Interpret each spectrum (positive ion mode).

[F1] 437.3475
79.0544 = 17 <C6H7+>
81.0701 = 62 <C6H9+>
83.0857 = 42 <C6H11+>
85.1014 = 22 <C6H13+>
89.0598 = 100 <C4H9O2+>
93.0700 = 34 <C7H9+>
95.0856 = 82 <C7H11+>
97.1013 = 44 <C7H13+>
103.0754 = 21 <C5H11O2+>
105.0700 = 23 <C8H9+>
107.0856 = 48 <C8H11+>
109.1013 = 67 <C8H13+>
111.1169 = 20 <C8H15+>
113.1326 = 28 <C8H17+>
117.0911 = 79 <C6H13O2+>
119.0856 = 34 <C9H11+>
121.1013 = 46 <C9H13+>
123.1169 = 41 <C9H15+>
127.1119 = 17 <C8H15O+>
131.0856 = 16 <C10H11+>
133.0861 = 66
133.1015 = 30
135.1169 = 36 <C10H15+>
137.1327 = 20 <C10H17+>
145.1013 = 23 <C11H13+>
147.1169 = 32 <C11H15+>
149.0235 = 27
149.1327 = 27 <C11H17+>
151.0968 = 28 <C6H15O4+>
159.1170 = 27 <C12H15+>
161.1326 = 23 <C12H17+>
163.1484 = 18 <C12H19+>
173.1326 = 19 <C13H17+>
175.1480 = 18 <C13H19+>
401.3049 = 25
419.2561 = 18
ID: Ion formula C23H49O7+; adduct and structure open. This ion alone may not settle the call. RT = 10.6 min

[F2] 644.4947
85.1014 = 3
87.0442 = 8 <C4H7O2+>
89.0598 = 100 <C4H9O2+>
98.9843 = 3
103.0390 = 2
131.0703 = 3
133.0860 = 72
177.1123 = 21 <C8H17O4+>
221.1384 = 4
283.1753 = 2
415.2541 = 2
459.2802 = 15 <C20H43O11+>
ID: Ion C32H70NO11+, likely [M+NH4]+ of C32H66O11; structure open. Likely class: Organooxygen compounds. RT = 10.5 min.
Ranked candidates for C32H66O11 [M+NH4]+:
- CCCCCCCCCCCCOCCOCCOCCOCCOCCOCCOCCOCCOCCOCCO, p=37%
- CC(C)CC(C)CC(CC(C)C)OCCOCCOCCOCCOCCOCCOCCOCCOCCOCCO, p=6%
- CCCCCCCCCCC(C)OCCOCCOCCOCCOCCOCCOCCOCCOCCOCCO (in silico), p=4%
- none of these, p=53%

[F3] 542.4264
85.1014 = 22 <C6H13+>
87.0442 = 5 <C4H7O2+>
89.0598 = 100 <C4H9O2+>
95.0857 = 3
97.1014 = 2 <C7H13+>
99.1169 = 4 <C7H15+>
107.0704 = 2 <C4H11O3+>
117.0911 = 4 <C6H13O2+>
130.0863 = 2
131.0705 = 2 <C6H11O3+>
133.0860 = 66
155.1796 = 3 <C11H23+>
177.1123 = 20 <C8H17O4+>
221.1382 = 4 <C10H21O5+>
283.1754 = 3 <C12H27O7+>
327.2016 = 6 <C14H31O8+>
371.2281 = 9 <C16H35O9+>
525.4002 = 5 <C27H57O9+>
ID: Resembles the [M+NH4]+ spectrum of Polidocanol (CCCCCCCCCCCCOCCOCCOCCOCCOCCOCCOCCOCCOCCO, m/z 600.4681); the precursor differs by -C3H6O. (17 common, 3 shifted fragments) Formula C27H56O9, [M+NH4]+. The scaffold is a hypothesis. RT = 10.6 min

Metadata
Source given for the study: environmental samples
MS platform: Q Exactive
Study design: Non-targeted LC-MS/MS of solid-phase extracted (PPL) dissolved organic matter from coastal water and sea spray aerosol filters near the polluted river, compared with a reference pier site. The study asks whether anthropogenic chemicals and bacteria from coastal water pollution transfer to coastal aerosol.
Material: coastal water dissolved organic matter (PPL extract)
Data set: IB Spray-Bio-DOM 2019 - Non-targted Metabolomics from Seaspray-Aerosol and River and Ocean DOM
